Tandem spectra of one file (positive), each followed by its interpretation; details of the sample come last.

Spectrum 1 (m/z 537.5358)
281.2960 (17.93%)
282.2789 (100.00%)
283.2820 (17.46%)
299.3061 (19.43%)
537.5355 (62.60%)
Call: Likely formula C34H68N2O2 ([M+H]+, ion C34H69N2O2+). Likely class: Fatty Acyls. Confidence 1.00. RT 12.7 min.
Peak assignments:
m/z 537.5355 C34H69N2O2+ precursor
m/z 299.3061 C18H39N2O+
m/z 282.2789 C18H36NO+
m/z 281.2960 C18H37N2+
Candidates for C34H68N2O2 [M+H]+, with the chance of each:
N-[2-(hexadecanoylamino)ethyl]hexadecanamide, CCCCCCCCCCCCCCCC(=O)NCCNC(=O)CCCCCCCCCCCCCCC (0.59)
not listed (0.41)

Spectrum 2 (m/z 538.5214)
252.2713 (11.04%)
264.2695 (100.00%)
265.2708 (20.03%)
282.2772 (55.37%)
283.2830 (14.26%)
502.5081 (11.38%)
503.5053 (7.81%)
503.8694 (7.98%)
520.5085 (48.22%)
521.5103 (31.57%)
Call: [M+H]+ of Cer 18:1;O2/16:0, C34H67NO3 (rule-based lipid annotation). RT 12.1 min.
Peak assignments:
m/z 520.5085 C34H66NO2+ (H2O lost)
m/z 264.2695 C18H34N+

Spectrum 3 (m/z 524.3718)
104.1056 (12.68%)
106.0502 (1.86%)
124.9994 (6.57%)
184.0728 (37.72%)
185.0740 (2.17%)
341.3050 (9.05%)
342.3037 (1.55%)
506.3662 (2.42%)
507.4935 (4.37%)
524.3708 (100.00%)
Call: Ion formula C26H55NO7P+; adduct and structure open. Confidence 1.00. RT 5.1 min.
Peak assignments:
m/z 524.3708 C26H55NO7P+ precursor
m/z 341.3050 C21H41O3+
m/z 184.0728 C5H15NO4P+
m/z 124.9994 C2H6O4P+
m/z 106.0502 C3H8NO3+

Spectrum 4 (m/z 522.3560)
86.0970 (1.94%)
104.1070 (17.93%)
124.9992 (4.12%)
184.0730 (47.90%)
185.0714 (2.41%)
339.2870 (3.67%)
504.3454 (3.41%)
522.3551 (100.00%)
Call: LPC 18:1, C26H52NO7P, [M+H]+; lysophosphatidylcholine by its class-specific fragments. RT 4.4 min.
Peak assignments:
m/z 522.3551 C26H53NO7P+ precursor
m/z 504.3454 C26H51NO6P+ (H2O lost)
m/z 184.0730 C5H15NO4P+
m/z 124.9992 C2H6O4P+
m/z 104.1070 C5H14NO+
m/z 86.0970 C5H12N+

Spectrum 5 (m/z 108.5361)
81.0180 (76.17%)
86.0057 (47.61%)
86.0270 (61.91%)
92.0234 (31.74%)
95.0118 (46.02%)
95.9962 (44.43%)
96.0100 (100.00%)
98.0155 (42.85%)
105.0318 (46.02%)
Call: Unassigned. RT 4.7 min.

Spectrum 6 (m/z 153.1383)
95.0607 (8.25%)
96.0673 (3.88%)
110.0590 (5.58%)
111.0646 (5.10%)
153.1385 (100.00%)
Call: Ion formula C9H17N2+; adduct and structure open. Likely class: Azoles. Confidence 0.98. RT 14.0 min.
Peak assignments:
m/z 153.1385 C9H17N2+ precursor
m/z 95.0607 C5H7N2+ (C4H10 lost)

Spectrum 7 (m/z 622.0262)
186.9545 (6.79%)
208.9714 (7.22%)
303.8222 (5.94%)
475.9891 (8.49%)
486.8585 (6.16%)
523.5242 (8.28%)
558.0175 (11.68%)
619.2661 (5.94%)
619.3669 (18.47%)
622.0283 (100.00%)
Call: Not annotated. RT 8.2 min.

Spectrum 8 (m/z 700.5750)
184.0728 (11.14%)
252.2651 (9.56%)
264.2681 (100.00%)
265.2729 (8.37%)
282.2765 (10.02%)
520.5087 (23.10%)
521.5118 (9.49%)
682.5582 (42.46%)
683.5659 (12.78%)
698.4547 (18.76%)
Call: HexCer 18:1;O2/16:0, C40H77NO8, [M+H]+; hexosylceramide by its class-specific fragments. Double-bond positions are not determined. RT 10.5 min.
Peak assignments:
m/z 682.5582 C40H76NO7+ (H2O lost)
m/z 520.5087 C34H66NO2+
m/z 264.2681 C18H34N+

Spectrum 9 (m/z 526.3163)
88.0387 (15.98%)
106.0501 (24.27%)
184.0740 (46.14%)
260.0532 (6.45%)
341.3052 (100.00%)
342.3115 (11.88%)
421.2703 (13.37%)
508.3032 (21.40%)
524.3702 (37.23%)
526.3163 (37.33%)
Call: [M+H]+ of LPS 18:0, C24H48NO9P. Confidence 0.93. RT 4.9 min.
Peak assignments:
m/z 526.3163 C24H49NO9P+ precursor
m/z 508.3032 C24H47NO8P+ (H2O lost)
m/z 421.2703 C21H42O6P+
m/z 341.3052 C21H41O3+
m/z 260.0532 C6H15NO8P+
m/z 184.0740 C5H15NO4P+
m/z 106.0501 C3H8NO3+
m/z 88.0387 C3H6NO2+

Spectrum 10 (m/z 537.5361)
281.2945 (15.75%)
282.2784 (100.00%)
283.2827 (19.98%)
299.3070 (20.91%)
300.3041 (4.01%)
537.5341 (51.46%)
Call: Likely formula C34H68N2O2 ([M+H]+, ion C34H69N2O2+). Confidence 1.00. RT 12.7 min.
Peak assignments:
m/z 537.5341 C34H69N2O2+ precursor
m/z 299.3070 C18H39N2O+
m/z 282.2784 C18H36NO+
m/z 281.2945 C18H37N2+
Candidates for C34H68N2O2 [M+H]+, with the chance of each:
N-[2-(hexadecanoylamino)ethyl]hexadecanamide, CCCCCCCCCCCCCCCC(=O)NCCNC(=O)CCCCCCCCCCCCCCC (0.59)
not listed (0.41)

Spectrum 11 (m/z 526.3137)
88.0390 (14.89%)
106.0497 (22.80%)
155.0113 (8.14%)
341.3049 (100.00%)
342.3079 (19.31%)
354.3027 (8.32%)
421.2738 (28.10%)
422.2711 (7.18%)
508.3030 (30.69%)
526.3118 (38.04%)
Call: [M+H]+ of LPS 18:0, C24H48NO9P. Confidence 0.94. RT 5.0 min.
Peak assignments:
m/z 526.3118 C24H49NO9P+ precursor
m/z 508.3030 C24H47NO8P+ (H2O lost)
m/z 421.2738 C21H42O6P+
m/z 354.3027 C21H40NO3+
m/z 341.3049 C21H41O3+
m/z 155.0113 C3H8O5P+
m/z 106.0497 C3H8NO3+
m/z 88.0390 C3H6NO2+

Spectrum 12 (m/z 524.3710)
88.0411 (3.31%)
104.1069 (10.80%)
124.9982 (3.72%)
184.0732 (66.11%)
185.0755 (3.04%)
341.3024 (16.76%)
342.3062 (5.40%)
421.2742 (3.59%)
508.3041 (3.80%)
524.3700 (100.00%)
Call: Level 3: LPC 18:0 | C26H54NO7P | [M+H]+. RT 5.1 min.
Peak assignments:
m/z 524.3700 C26H55NO7P+ precursor
m/z 421.2742 C21H42O6P+
m/z 184.0732 C5H15NO4P+
m/z 104.1069 C5H14NO+

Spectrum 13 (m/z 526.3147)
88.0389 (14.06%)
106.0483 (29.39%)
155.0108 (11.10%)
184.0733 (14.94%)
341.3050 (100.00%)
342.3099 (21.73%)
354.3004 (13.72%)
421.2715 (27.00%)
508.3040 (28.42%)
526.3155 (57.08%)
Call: [M+H]+ of LPS 18:0, C24H48NO9P. Confidence 0.95. RT 4.9 min.
Peak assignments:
m/z 526.3155 C24H49NO9P+ precursor
m/z 508.3040 C24H47NO8P+ (H2O lost)
m/z 421.2715 C21H42O6P+
m/z 354.3004 C21H40NO3+
m/z 341.3050 C21H41O3+
m/z 184.0733 C5H15NO4P+
m/z 155.0108 C3H8O5P+
m/z 88.0389 C3H6NO2+

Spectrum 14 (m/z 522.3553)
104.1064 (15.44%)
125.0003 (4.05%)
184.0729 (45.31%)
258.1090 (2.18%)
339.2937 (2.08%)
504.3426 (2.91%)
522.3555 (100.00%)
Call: lysophosphatidylcholine; LPC 18:1; C26H52NO7P; [M+H]+. RT 4.4 min.
Peak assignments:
m/z 522.3555 C26H53NO7P+ precursor
m/z 504.3426 C26H51NO6P+ (H2O lost)
m/z 258.1090 C8H21NO6P+
m/z 184.0729 C5H15NO4P+
m/z 125.0003 C2H6O4P+
m/z 104.1064 C5H14NO+

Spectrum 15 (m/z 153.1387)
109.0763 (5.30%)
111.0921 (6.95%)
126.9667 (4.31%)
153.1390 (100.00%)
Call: Ion formula C9H17N2+; adduct and structure open. Confidence 0.99. RT 12.8 min.
Peak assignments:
m/z 153.1390 C9H17N2+ precursor
m/z 111.0921 C6H11N2+ (C3H6 lost)
m/z 109.0763 C6H9N2+ (C3H8 lost)

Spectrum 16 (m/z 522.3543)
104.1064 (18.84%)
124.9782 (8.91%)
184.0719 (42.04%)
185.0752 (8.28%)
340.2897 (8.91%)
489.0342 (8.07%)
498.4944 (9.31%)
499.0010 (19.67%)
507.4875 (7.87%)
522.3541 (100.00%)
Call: [M+H]+ of LPC 18:1, C26H52NO7P (rule-based lipid annotation). RT 4.4 min.
Peak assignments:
m/z 522.3541 C26H53NO7P+ precursor
m/z 184.0719 C9H12O4+•
m/z 104.1064 C5H14NO+

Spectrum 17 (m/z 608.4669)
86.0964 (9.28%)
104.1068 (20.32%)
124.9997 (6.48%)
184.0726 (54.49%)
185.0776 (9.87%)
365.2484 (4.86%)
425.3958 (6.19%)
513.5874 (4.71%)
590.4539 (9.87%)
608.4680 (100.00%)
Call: lysophosphatidylcholine; LPC 24:0; C32H66NO7P; [M+H]+. RT 9.1 min.
Peak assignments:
m/z 608.4680 C32H67NO7P+ precursor
m/z 590.4539 C32H65NO6P+ (H2O lost)
m/z 365.2484 C18H38O5P+
m/z 184.0726 C5H15NO4P+
m/z 124.9997 C2H6O4P+
m/z 104.1068 C5H14NO+
m/z 86.0964 C5H12N+

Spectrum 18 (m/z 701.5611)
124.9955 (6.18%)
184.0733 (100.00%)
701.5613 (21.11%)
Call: Fragments are those of a sphingomyelin. Mass fits SM 34:2;O2, C39H77N2O6P, as [M+H]+. Only the total of carbons and double bonds is known. RT 9.2 min.
Peak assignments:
m/z 701.5613 C39H78N2O6P+ precursor
m/z 184.0733 C5H15NO4P+

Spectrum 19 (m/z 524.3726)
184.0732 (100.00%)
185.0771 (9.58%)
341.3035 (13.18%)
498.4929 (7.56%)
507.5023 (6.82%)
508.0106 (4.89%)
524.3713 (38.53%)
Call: Ion formula C26H55NO7P+; adduct and structure open. Likely class: Glycerophospholipids. Confidence 1.00. RT 4.9 min.
Peak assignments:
m/z 524.3713 C26H55NO7P+ precursor
m/z 341.3035 C21H41O3+
m/z 184.0732 C5H15NO4P+

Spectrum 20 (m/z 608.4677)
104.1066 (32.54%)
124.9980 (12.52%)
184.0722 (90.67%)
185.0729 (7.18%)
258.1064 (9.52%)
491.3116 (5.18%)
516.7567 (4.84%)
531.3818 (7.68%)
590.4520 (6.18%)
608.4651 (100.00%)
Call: Level 3: LPC 24:0 | C32H66NO7P | [M+H]+. RT 9.2 min.
Peak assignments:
m/z 608.4651 C32H67NO7P+ precursor
m/z 590.4520 C32H65NO6P+ (H2O lost)
m/z 531.3818 C29H56O6P+ (C3H11NO lost)
m/z 184.0722 C9H12O4+•
m/z 104.1066 C5H14NO+

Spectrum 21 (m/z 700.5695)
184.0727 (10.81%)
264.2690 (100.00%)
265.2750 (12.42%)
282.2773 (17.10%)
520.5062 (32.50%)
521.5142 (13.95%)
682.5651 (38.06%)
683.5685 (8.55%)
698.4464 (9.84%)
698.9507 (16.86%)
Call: Fragments are those of a hexosylceramide. Mass fits HexCer 18:1;O2/16:0, C40H77NO8, as [M+H]+. RT 10.5 min.
Peak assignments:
m/z 682.5651 C40H76NO7+ (H2O lost)
m/z 520.5062 C34H66NO2+
m/z 264.2690 C18H34N+

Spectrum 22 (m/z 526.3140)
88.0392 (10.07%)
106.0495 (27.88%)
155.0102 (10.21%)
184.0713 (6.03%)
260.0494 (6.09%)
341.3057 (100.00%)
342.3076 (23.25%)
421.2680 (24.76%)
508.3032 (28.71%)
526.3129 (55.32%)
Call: [M+H]+ of LPS 18:0, C24H48NO9P. Confidence 0.94. RT 5.0 min.
Peak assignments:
m/z 526.3129 C24H49NO9P+ precursor
m/z 508.3032 C24H47NO8P+ (H2O lost)
m/z 341.3057 C21H41O3+
m/z 155.0102 C3H8O5P+
m/z 106.0495 C3H8NO3+
m/z 88.0392 C3H6NO2+

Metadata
Organism or sample type: Mus musculus
Instrument: maXis
Material: fluid
Treatment: poly I:C, no Streptococcus
Project: CalTech murine model autism study 2nd set
Tags: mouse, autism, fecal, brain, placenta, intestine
